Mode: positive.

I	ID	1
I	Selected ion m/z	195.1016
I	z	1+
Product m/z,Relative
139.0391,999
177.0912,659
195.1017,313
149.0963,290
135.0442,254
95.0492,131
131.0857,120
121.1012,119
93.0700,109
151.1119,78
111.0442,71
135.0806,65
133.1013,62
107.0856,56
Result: Likely formula C11H14O3 ([M+H]+, ion C11H15O3+). RT 5.9 min.
Fragment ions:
  195.1017: precursor
  177.0912: C11H13O2+ loss of H2O
  151.1119: C10H15O+ loss of CO2
  149.0963: C10H13O+ loss of CH2O2
  139.0391: C7H7O3+ loss of C4H8
  135.0806: C9H11O+ loss of C2H4O2
  135.0442: C8H7O2+ loss of C3H8O
  133.1013: C10H13+ loss of CH2O3
  131.0857: C10H11+ loss of CH2O2 + H2O
  121.1012: C9H13+ loss of C2H2O3
  111.0442: C6H7O2+ loss of C5H8O
  107.0856: C8H11+ loss of C3H4O3
  95.0492: C6H7O+
  93.0700: C7H9+

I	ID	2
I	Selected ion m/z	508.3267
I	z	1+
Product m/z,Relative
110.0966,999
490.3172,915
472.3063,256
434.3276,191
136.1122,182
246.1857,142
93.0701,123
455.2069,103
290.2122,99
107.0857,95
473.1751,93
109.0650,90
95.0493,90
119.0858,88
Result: Composition C28H46NO7+; not identified further. RT 5.9 min.
Fragment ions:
  490.3172: C28H44NO6+ loss of H2O
  472.3063: C28H42NO5+ loss of 2 H2O
  434.3276: C26H44NO4+ loss of C2H2O3
  290.2122: C18H28NO2+
  246.1857: C16H24NO+
  136.1122: C9H14N+
  119.0858: C9H11+
  110.0966: C7H12N+
  109.0650: C7H9O+
  107.0857: C8H11+
  95.0493: C6H7O+
  93.0701: C7H9+

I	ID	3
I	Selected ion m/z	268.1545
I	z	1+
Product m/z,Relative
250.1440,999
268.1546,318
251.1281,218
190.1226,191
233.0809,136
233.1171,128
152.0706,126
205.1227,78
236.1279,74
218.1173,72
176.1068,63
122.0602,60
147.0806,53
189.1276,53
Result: Composition C14H22NO4+; not identified further. RT 6.0 min.
Fragment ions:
  268.1546: precursor
  251.1281: C14H19O4+ loss of NH3
  250.1440: C14H20NO3+ loss of H2O
  236.1279: C13H18NO3+ loss of CH4O
  233.1171: C14H17O3+ loss of H2O + NH3
  218.1173: C13H16NO2+ loss of CH6O2
  205.1227: C13H17O2+ loss of CH5NO2
  190.1226: C12H16NO+ loss of C2H6O3
  189.1276: C13H17O+ loss of CH5NO3
  176.1068: C11H14NO+ loss of C3H8O3
  152.0706: C8H10NO2+
  147.0806: C10H11O+
  122.0602: C7H8NO+

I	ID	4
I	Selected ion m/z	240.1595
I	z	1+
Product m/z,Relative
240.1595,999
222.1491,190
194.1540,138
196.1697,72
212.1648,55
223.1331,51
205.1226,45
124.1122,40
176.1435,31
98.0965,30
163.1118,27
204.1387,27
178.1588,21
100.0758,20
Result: Composition C13H22NO3+; not identified further. RT 6.1 min.
Fragment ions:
  240.1595: precursor
  223.1331: C13H19O3+ loss of NH3
  222.1491: C13H20NO2+ loss of H2O
  212.1648: C12H22NO2+ loss of CO
  205.1226: C13H17O2+ loss of H2O + NH3
  204.1387: C13H18NO+ loss of 2 H2O
  196.1697: C12H22NO+ loss of CO2
  194.1540: C12H20NO+ loss of CH2O2
  178.1588: C12H20N+ loss of CH2O3
  176.1435: C12H18N+ loss of CH2O2 + H2O
  163.1118: C11H15O+ loss of C2H7NO2
  124.1122: C8H14N+
  100.0758: C5H10NO+
  98.0965: C6H12N+

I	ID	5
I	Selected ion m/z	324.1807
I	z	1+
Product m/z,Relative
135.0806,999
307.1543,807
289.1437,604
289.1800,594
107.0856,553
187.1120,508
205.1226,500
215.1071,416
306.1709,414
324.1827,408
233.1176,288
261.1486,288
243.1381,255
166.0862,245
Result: Composition C17H26NO5+; not identified further. RT 6.1 min.
Fragment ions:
  324.1827: precursor
  307.1543: C17H23O5+ loss of NH3
  306.1709: C17H24NO4+ loss of H2O
  289.1437: C17H21O4+ loss of H2O + NH3
  261.1486: C16H21O3+ loss of CH5NO2
  243.1381: C16H19O2+ loss of CH7NO3
  233.1176: C14H17O3+ loss of C3H9NO2
  215.1071: C14H15O2+
  205.1226: C13H17O2+
  187.1120: C13H15O+
  166.0862: C9H12NO2+
  135.0806: C9H11O+
  107.0856: C8H11+

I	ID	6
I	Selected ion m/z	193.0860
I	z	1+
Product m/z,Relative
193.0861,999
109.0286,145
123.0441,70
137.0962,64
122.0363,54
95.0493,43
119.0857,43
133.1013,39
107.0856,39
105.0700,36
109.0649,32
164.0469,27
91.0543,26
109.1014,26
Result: Composition C11H13O3+; not identified further. RT 6.2 min.
Fragment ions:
  193.0861: precursor
  164.0469: C9H8O3+•
  137.0962: C9H13O+ loss of C2O2
  123.0441: C7H7O2+ loss of C4H6O
  122.0363: C7H6O2+•
  119.0857: C9H11+ loss of C2H2O3
  109.1014: C8H13+ loss of C3O3
  109.0649: C7H9O+ loss of C4H4O2
  109.0286: C6H5O2+ loss of C5H8O
  107.0856: C8H11+ loss of C3H2O3
  105.0700: C8H9+ loss of C3H4O3
  95.0493: C6H7O+ loss of C5H6O2
  91.0543: C7H7+

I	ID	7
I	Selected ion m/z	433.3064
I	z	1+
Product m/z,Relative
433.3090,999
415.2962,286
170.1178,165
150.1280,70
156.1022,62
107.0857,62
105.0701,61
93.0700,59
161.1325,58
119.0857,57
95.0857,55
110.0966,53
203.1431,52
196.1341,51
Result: Composition C25H41N2O4+; not identified further. RT 6.2 min.
Fragment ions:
  433.3090: precursor
  415.2962: C25H39N2O3+ loss of H2O
  203.1431: C14H19O+
  196.1341: C11H18NO2+
  170.1178: C9H16NO2+
  161.1325: C12H17+
  156.1022: C8H14NO2+
  150.1280: C10H16N+
  119.0857: C9H11+
  110.0966: C7H12N+
  107.0857: C8H11+
  105.0701: C8H9+
  95.0857: C7H11+
  93.0700: C7H9+

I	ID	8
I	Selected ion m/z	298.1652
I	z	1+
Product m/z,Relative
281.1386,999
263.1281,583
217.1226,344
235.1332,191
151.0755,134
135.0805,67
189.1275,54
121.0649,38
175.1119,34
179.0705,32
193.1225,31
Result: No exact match. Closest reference: Ambrosic acid, C=C(C(=O)O)C1CC2(C)C(=O)CCC23OC1CC3C ([M+NH4]+ 282.1700), shifted by +15.9949 (+O). Formula C15H20O5, [M+NH4]+. The formula is firmer than the structure. RT 6.2 min.
Fragment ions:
  281.1386: C15H21O5+ loss of NH3
  263.1281: C15H19O4+ loss of H2O + NH3
  235.1332: C14H19O3+ loss of CH5NO2
  217.1226: C14H17O2+ loss of CH7NO3
  193.1225: C12H17O2+
  189.1275: C13H17O+
  179.0705: C10H11O3+
  175.1119: C12H15O+
  135.0805: C9H11O+
  121.0649: C8H9O+

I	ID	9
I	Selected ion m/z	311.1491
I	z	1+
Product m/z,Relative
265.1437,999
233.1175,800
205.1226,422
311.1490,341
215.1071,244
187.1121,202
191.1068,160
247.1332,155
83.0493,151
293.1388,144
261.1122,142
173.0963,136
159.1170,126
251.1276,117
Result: Likely formula C16H22O6 ([M+H]+, ion C16H23O6+). RT 6.2 min.
Fragment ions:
  311.1490: precursor
  293.1388: C16H21O5+ loss of H2O
  265.1437: C15H21O4+ loss of CH2O2
  261.1122: C15H17O4+ loss of CH6O2
  251.1276: C14H19O4+ loss of C2H4O2
  247.1332: C15H19O3+ loss of CH2O2 + H2O
  233.1175: C14H17O3+ loss of C2H6O3
  215.1071: C14H15O2+ loss of C2H8O4
  205.1226: C13H17O2+
  191.1068: C12H15O2+
  187.1121: C13H15O+
  173.0963: C12H13O+
  159.1170: C12H15+
  83.0493: C5H7O+

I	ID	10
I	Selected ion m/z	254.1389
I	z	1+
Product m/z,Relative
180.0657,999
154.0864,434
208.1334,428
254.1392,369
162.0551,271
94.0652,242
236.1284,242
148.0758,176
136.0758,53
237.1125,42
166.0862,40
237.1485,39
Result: Likely formula C13H19NO4 ([M+H]+, ion C13H20NO4+). RT 6.2 min.
Fragment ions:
  254.1392: precursor
  237.1125: C13H17O4+ loss of NH3
  236.1284: C13H18NO3+ loss of H2O
  208.1334: C12H18NO2+ loss of CH2O2
  180.0657: C9H10NO3+ loss of C4H10O
  154.0864: C8H12NO2+
  148.0758: C9H10NO+
  136.0758: C8H10NO+
  94.0652: C6H8N+

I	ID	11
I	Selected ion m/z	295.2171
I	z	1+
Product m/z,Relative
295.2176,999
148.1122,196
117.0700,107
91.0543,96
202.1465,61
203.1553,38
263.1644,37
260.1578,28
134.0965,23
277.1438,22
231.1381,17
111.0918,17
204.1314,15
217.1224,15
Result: Composition C20H27N2+; not identified further. RT 6.3 min.
Fragment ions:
  295.2176: precursor
  203.1553: C13H19N2+ loss of C7H8
  202.1465: C13H18N2+•
  148.1122: C10H14N+
  134.0965: C9H12N+
  117.0700: C9H9+
  111.0918: C6H11N2+
  91.0543: C7H7+

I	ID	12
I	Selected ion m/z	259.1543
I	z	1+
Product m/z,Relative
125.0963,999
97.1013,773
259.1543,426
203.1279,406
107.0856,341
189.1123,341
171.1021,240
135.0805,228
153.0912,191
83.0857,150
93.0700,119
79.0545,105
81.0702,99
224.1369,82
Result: Composition C13H23O5+; not identified further. RT 6.3 min.
Fragment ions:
  259.1543: precursor
  203.1279: C10H19O4+ loss of C3H4O
  189.1123: C9H17O4+ loss of C4H6O
  171.1021: C9H15O3+ loss of C4H8O2
  153.0912: C9H13O2+
  135.0805: C9H11O+
  125.0963: C8H13O+
  107.0856: C8H11+
  97.1013: C7H13+
  93.0700: C7H9+
  83.0857: C6H11+
  81.0702: C6H9+
  79.0545: C6H7+

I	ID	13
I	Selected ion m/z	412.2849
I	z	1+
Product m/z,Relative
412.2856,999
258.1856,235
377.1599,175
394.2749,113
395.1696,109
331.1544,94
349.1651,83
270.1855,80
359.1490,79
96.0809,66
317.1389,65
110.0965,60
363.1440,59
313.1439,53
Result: Composition C26H38NO3+; not identified further. RT 6.3 min.
Fragment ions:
  412.2856: precursor
  394.2749: C26H36NO2+ loss of H2O
  270.1855: C18H24NO+
  258.1856: C17H24NO+
  110.0965: C7H12N+
  96.0809: C6H10N+

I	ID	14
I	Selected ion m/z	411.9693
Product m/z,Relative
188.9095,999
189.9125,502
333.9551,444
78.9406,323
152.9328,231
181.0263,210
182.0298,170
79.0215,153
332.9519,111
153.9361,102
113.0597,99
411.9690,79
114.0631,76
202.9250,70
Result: No annotation. RT 6.4 min.

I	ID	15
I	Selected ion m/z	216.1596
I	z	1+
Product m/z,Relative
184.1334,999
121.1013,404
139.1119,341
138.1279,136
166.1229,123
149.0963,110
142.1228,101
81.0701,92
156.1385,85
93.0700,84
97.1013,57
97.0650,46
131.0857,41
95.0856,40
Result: Likely formula C11H21NO3 ([M+H]+, ion C11H22NO3+). RT 6.4 min.
Fragment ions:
  184.1334: C10H18NO2+ loss of CH4O
  166.1229: C10H16NO+ loss of CH6O2
  156.1385: C9H18NO+ loss of C2H4O2
  149.0963: C10H13O+ loss of CH9NO2
  142.1228: C8H16NO+ loss of C3H6O2
  139.1119: C9H15O+ loss of C2H7NO2
  138.1279: C9H16N+ loss of C2H6O3
  131.0857: C10H11+ loss of CH11NO3
  121.1013: C9H13+ loss of C2H9NO3
  97.1013: C7H13+
  97.0650: C6H9O+
  93.0700: C7H9+
  81.0701: C6H9+

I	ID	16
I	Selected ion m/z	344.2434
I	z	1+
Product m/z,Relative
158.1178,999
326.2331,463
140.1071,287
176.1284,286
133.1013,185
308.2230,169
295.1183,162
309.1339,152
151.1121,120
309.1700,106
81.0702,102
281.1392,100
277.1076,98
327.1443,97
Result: Likely formula C18H33NO5 ([M+H]+, ion C18H34NO5+). RT 6.4 min.
Fragment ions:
  326.2331: C18H32NO4+ loss of H2O
  308.2230: C18H30NO3+ loss of 2 H2O
  176.1284: C8H18NO3+
  158.1178: C8H16NO2+
  151.1121: C10H15O+
  140.1071: C8H14NO+
  133.1013: C10H13+
  81.0702: C6H9+

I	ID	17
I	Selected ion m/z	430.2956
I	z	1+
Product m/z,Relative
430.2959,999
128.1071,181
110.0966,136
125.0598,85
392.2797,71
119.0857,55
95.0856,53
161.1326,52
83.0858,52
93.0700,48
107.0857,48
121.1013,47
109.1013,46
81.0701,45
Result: Composition C26H40NO4+; not identified further. RT 6.4 min.
Fragment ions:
  430.2959: precursor
  392.2797: C23H38NO4+ loss of C3H2
  161.1326: C12H17+
  128.1071: C7H14NO+
  125.0598: C7H9O2+
  121.1013: C9H13+
  119.0857: C9H11+
  110.0966: C7H12N+
  109.1013: C8H13+
  107.0857: C8H11+
  95.0856: C7H11+
  93.0700: C7H9+
  83.0858: C6H11+
  81.0701: C6H9+

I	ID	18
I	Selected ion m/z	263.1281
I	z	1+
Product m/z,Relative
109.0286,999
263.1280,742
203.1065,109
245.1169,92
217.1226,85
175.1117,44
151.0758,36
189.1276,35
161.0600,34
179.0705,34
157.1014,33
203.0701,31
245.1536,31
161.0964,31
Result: Composition C15H19O4+; not identified further. RT 6.6 min.
Fragment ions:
  263.1280: precursor
  245.1169: C15H17O3+ loss of H2O
  217.1226: C14H17O2+ loss of CH2O2
  203.1065: C13H15O2+ loss of C2H4O2
  175.1117: C12H15O+ loss of C3H4O3
  109.0286: C6H5O2+

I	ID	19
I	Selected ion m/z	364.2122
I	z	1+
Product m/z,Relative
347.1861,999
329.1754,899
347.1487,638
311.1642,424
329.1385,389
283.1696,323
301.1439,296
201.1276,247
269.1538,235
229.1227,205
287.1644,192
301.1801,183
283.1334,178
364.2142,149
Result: Likely formula C20H26O5 ([M+NH4]+, ion C20H30NO5+). RT 6.7 min.
Fragment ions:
  364.2142: precursor
  347.1861: C20H27O5+ loss of NH3
  329.1754: C20H25O4+ loss of H2O + NH3
  311.1642: C20H23O3+ loss of 2 H2O + NH3
  301.1801: C19H25O3+ loss of CH5NO2
  301.1439: C18H21O4+ loss of C2H9NO
  287.1644: C18H23O3+ loss of C2H7NO2
  283.1696: C19H23O2+ loss of CH7NO3
  283.1334: C18H19O3+ loss of C2H11NO2
  269.1538: C18H21O2+ loss of C2H9NO3
  229.1227: C15H17O2+
  201.1276: C14H17O+

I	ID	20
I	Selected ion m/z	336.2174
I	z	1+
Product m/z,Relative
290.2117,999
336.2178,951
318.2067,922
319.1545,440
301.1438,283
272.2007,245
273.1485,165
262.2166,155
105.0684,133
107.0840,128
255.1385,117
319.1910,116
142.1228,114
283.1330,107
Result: Composition C19H30NO4+; not identified further. RT 6.7 min.
Fragment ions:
  336.2178: precursor
  319.1910: C19H27O4+ loss of NH3
  318.2067: C19H28NO3+ loss of H2O
  290.2117: C18H28NO2+ loss of CH2O2
  273.1485: C17H21O3+ loss of C2H9NO
  272.2007: C18H26NO+ loss of CH2O2 + H2O
  262.2166: C17H28NO+ loss of C2H2O3
  255.1385: C17H19O2+ loss of C2H11NO2
  142.1228: C8H16NO+

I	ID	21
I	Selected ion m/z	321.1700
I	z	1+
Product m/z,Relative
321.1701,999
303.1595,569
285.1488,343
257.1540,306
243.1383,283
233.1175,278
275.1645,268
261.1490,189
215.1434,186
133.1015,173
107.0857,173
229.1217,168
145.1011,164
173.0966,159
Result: Level 3: related to the [M+H-H2O]+ ion of artemisinin, CC1CCC2C(C)C(=O)OC3OC4(C)CCC1C32OO4, with +C3H4O (+56.0262 Da). Ion formula C18H25O5+. Treat the relationship as a lead only. RT 6.7 min.
Fragment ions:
  321.1701: precursor
  303.1595: C18H23O4+ loss of H2O
  285.1488: C18H21O3+ loss of 2 H2O
  275.1645: C17H23O3+ loss of CH2O2
  261.1490: C16H21O3+ loss of C2H4O2
  257.1540: C17H21O2+ loss of CH2O2 + H2O
  243.1383: C16H19O2+ loss of C2H6O3
  233.1175: C14H17O3+ loss of C4H8O2
  229.1217: C15H17O2+ loss of C3H8O3
  215.1434: C15H19O+
  173.0966: C12H13O+
  145.1011: C11H13+
  133.1015: C10H13+
  107.0857: C8H11+

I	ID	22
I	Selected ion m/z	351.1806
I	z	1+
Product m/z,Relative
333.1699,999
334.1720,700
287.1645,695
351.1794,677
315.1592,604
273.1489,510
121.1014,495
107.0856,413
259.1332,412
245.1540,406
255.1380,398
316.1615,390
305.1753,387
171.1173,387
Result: Likely formula C19H26O6 ([M+H]+, ion C19H27O6+). RT 6.7 min.
Fragment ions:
  351.1794: precursor
  333.1699: C19H25O5+ loss of H2O
  315.1592: C19H23O4+ loss of 2 H2O
  305.1753: C18H25O4+ loss of CH2O2
  287.1645: C18H23O3+ loss of CH2O2 + H2O
  273.1489: C17H21O3+ loss of C2H6O3
  259.1332: C16H19O3+ loss of C3H8O3
  255.1380: C17H19O2+ loss of C2H8O4
  245.1540: C16H21O2+
  171.1173: C13H15+
  121.1014: C9H13+
  107.0856: C8H11+

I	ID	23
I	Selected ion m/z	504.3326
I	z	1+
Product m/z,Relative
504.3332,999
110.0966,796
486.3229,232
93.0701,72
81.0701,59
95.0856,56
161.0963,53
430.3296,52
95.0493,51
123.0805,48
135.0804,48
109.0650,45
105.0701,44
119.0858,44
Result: Composition C29H46NO6+; not identified further. RT 6.7 min.
Fragment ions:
  504.3332: precursor
  486.3229: C29H44NO5+ loss of H2O
  161.0963: C11H13O+
  135.0804: C9H11O+
  123.0805: C8H11O+
  119.0858: C9H11+
  110.0966: C7H12N+
  109.0650: C7H9O+
  105.0701: C8H9+
  95.0856: C7H11+
  95.0493: C6H7O+
  93.0701: C7H9+
  81.0701: C6H9+

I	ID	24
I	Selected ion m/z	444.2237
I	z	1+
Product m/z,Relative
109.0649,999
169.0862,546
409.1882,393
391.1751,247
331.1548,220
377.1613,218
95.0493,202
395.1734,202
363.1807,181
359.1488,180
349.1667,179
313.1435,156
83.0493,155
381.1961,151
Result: Likely formula C21H30O9 ([M+NH4]+, ion C21H34NO9+). RT 6.7 min.
Fragment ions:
  391.1751: C21H27O7+ loss of 2 H2O + NH3
  363.1807: C20H27O6+ loss of CH7NO3
  359.1488: C20H23O6+ loss of CH11NO3
  331.1548: C19H23O5+
  313.1435: C19H21O4+
  169.0862: C9H13O3+
  109.0649: C7H9O+
  95.0493: C6H7O+
  83.0493: C5H7O+

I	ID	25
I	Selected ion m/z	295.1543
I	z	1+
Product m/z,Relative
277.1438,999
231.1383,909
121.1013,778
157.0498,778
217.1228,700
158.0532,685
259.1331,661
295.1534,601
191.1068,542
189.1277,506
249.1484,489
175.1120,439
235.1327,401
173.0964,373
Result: Likely formula C16H22O5 ([M+H]+, ion C16H23O5+). RT 6.8 min.
Fragment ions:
  295.1534: precursor
  277.1438: C16H21O4+ loss of H2O
  259.1331: C16H19O3+ loss of 2 H2O
  249.1484: C15H21O3+ loss of CH2O2
  235.1327: C14H19O3+ loss of C2H4O2
  231.1383: C15H19O2+ loss of CH2O2 + H2O
  217.1228: C14H17O2+ loss of C2H6O3
  191.1068: C12H15O2+
  189.1277: C13H17O+
  175.1120: C12H15O+
  173.0964: C12H13O+
  157.0498: C7H9O4+
  121.1013: C9H13+

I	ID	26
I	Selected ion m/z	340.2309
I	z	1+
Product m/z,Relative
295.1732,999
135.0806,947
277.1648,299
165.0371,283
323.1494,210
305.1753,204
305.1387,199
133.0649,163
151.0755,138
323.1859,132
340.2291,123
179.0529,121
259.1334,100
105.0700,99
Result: Composition C19H34NO2S+; not identified further. RT 6.9 min.
Fragment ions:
  340.2291: precursor
  295.1732: C17H27O2S+ loss of C2H7N
  179.0529: C10H11OS+
  165.0371: C9H9OS+
  151.0755: C9H11O2+
  135.0806: C9H11O+
  133.0649: C9H9O+
  105.0700: C8H9+

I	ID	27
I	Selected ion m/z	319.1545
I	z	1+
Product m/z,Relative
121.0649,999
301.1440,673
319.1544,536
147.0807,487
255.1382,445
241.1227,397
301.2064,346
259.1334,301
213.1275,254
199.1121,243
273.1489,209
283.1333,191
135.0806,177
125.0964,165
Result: Composition C18H23O5+; not identified further. Possibly formed in the source. RT 6.9 min.
Fragment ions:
  319.1544: precursor
  301.1440: C18H21O4+ loss of H2O
  283.1333: C18H19O3+ loss of 2 H2O
  273.1489: C17H21O3+ loss of CH2O2
  259.1334: C16H19O3+ loss of C2H4O2
  255.1382: C17H19O2+ loss of CH2O2 + H2O
  241.1227: C16H17O2+ loss of C2H6O3
  213.1275: C15H17O+
  199.1121: C14H15O+
  147.0807: C10H11O+
  135.0806: C9H11O+
  125.0964: C8H13O+
  121.0649: C8H9O+

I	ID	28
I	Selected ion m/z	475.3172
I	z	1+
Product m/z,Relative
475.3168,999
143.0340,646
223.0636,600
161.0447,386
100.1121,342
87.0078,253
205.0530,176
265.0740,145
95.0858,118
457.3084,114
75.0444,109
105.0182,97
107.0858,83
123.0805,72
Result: Ion C27H43N2O5+; neutral C27H42N2O5, RDBE 8; structure open. RT 6.9 min.
Fragment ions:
  475.3168: precursor
  223.0636: C14H9NO2+•
  161.0447: C6H9O5+
  143.0340: C6H7O4+
  123.0805: C8H11O+
  107.0858: C8H11+
  105.0182: C3H5O4+
  100.1121: C6H14N+
  95.0858: C7H11+
  87.0078: C3H3O3+
  75.0444: C3H7O2+

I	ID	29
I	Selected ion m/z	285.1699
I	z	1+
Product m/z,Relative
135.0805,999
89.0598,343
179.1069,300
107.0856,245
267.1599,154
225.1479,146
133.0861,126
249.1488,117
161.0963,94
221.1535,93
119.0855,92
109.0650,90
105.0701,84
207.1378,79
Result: Composition C15H25O5+; not identified further. RT 7.0 min.
Fragment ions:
  267.1599: C15H23O4+ loss of H2O
  249.1488: C15H21O3+ loss of 2 H2O
  225.1479: C13H21O3+ loss of C2H4O2
  221.1535: C14H21O2+ loss of CH2O2 + H2O
  207.1378: C13H19O2+ loss of C2H6O3
  179.1069: C11H15O2+
  135.0805: C9H11O+
  133.0861: C6H13O3+
  119.0855: C9H11+
  109.0650: C7H9O+
  107.0856: C8H11+
  105.0701: C8H9+
  89.0598: C4H9O2+

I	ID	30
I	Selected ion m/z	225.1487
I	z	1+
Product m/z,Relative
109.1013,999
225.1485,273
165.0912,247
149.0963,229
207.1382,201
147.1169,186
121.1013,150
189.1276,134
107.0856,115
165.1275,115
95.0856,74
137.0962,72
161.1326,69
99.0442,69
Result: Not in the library, but it fragments like 7-methylidene-10-oxo-4-propan-2-ylundec-5-enoic acid (C=C(C=CC(CCC(=O)O)C(C)C)CCC(C)=O) offset by -28.0313 = -C2H4. Likely C13H20O3, observed as [M+H]+. The formula is firmer than the structure. RT 7.0 min.
Fragment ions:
  225.1485: precursor
  207.1382: C13H19O2+ loss of H2O
  189.1276: C13H17O+ loss of 2 H2O
  165.1275: C11H17O+ loss of C2H4O2
  165.0912: C10H13O2+ loss of C3H8O
  161.1326: C12H17+ loss of CH2O2 + H2O
  149.0963: C10H13O+ loss of C3H8O2
  147.1169: C11H15+ loss of C2H6O3
  137.0962: C9H13O+ loss of C4H8O2
  121.1013: C9H13+
  109.1013: C8H13+
  107.0856: C8H11+
  99.0442: C5H7O2+
  95.0856: C7H11+

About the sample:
Source given for the study: Ocean Environmental Samples
Mass spectrometer: Q Exactive
Method: Q Exactive LC-MS
Study: 220420 PlumesBlooms EnvMetabOrbi
Accession: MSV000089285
